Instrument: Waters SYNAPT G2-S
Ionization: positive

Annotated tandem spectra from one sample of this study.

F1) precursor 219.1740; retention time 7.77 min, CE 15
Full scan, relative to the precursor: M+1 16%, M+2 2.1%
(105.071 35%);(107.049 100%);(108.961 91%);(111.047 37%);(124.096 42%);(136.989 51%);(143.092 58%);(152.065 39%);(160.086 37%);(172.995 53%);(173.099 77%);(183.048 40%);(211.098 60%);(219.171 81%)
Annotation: Unknown.

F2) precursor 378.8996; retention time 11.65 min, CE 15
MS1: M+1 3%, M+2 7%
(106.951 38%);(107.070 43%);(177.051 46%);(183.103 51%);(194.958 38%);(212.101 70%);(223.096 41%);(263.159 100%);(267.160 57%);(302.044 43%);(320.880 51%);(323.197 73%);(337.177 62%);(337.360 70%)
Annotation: Not annotated.

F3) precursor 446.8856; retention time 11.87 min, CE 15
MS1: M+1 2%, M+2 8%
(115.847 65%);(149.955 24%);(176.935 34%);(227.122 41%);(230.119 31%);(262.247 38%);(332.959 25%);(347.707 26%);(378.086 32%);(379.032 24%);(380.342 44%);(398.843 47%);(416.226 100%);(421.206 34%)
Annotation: Unassigned.

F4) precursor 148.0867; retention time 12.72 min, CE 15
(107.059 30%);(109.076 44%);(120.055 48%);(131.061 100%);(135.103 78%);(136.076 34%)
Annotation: Ion formula C8H10N3+; adduct and structure open.
Peaks: m/z 131.061 C8H7N2+ loss of NH3; m/z 120.055 C6H6N3+ loss of C2H4; m/z 109.076 C6H9N2+ loss of C2HN; m/z 107.059 C6H7N2+ loss of C2H3N
